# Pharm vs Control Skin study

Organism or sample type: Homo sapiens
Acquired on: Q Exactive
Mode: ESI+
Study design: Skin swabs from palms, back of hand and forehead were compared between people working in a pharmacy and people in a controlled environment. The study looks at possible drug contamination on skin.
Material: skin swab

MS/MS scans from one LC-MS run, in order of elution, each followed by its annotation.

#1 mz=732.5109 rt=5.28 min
- 87.044=40
- 89.060=418 "C4H9O2+"
- 101.060=34
- 133.086=286 "C6H13O3+"
- 145.086=53 "C7H13O3+"
- 177.113=60 "C8H17O4+"
- 189.112=32
- 227.201=1000 "C14H27O2+"
- 254.123=32
- 502.686=35
- 629.064=37
ID: Likely formula C35H70O14 ([M+NH4]+, ion C35H74NO14+).
Structure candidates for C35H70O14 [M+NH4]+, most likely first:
CCCCCCCCCCCC(=O)OCCOCCOCCOCCOCCOCCOCCOCCOCCOCCOCC(O)CO (in silico), p=6%
CCCCCCCCCCCC(=O)OCCOCCOCCOCCOCCOCCOCC(O)COCCOCCOCCOCCO (in silico), p=5%
CCCCCCCCCCCC(=O)OCCOCC(O)COCCOCCOCCOCCOCCOCCOCCOCCOCCO (in silico), p=4%
other, p=85%

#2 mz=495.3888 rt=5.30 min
- 57.070=320 "C4H9+"
- 71.086=296 "C5H11+"
- 73.065=68 "C4H9O+"
- 83.086=32 "C6H11+"
- 85.101=176 "C6H13+"
- 89.060=1000 "C4H9O2+"
- 97.102=65 "C7H13+"
- 133.086=413 "C6H13O3+"
- 177.113=54 "C8H17O4+"
- 227.201=659
ID: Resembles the [M+H]+ spectrum of Laureth-5 (CCCCCCCCCCCCOCCOCCOCCOCCOCCO, m/z 407.3367); the precursor differs by +C4H8O2. 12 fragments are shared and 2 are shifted. So [M+H]+ of C26H54O8. The link is tentative.

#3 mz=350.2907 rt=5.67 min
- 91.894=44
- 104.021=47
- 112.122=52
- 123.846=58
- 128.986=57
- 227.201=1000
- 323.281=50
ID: Unknown.

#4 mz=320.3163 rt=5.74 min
- 57.070=317 "C4H9+"
- 71.086=291 "C5H11+"
- 85.101=182 "C6H13+"
- 89.060=844
- 91.893=83
- 97.102=35
- 107.070=1000 "C4H11O3+"
- 127.007=40
- 145.848=34
- 147.823=41
- 190.200=39
- 303.291=129
ID: Likely formula C18H38O3 ([M+NH4]+, ion C18H42NO3+).
Structure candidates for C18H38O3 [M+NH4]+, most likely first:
2-(2-tetradecoxyethoxy)ethanol, CCCCCCCCCCCCCCOCCOCCO, p=50%
other, p=50%

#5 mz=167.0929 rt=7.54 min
- 66.998=39
- 117.119=38
- 125.082=1000 "C5H9N4+"
- 155.093=38
- 167.093=130 "C7H11N4O+ precursor"
ID: Likely formula C7H10N4O ([M+H]+, ion C7H11N4O+).
Structure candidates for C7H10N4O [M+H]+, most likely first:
CC(=O)Nc1ncc(C)c(N)n1 (in silico), p=12%
CC(=O)Nc1nnc(C)c(C)n1 (in silico), p=8%
other, p=80%
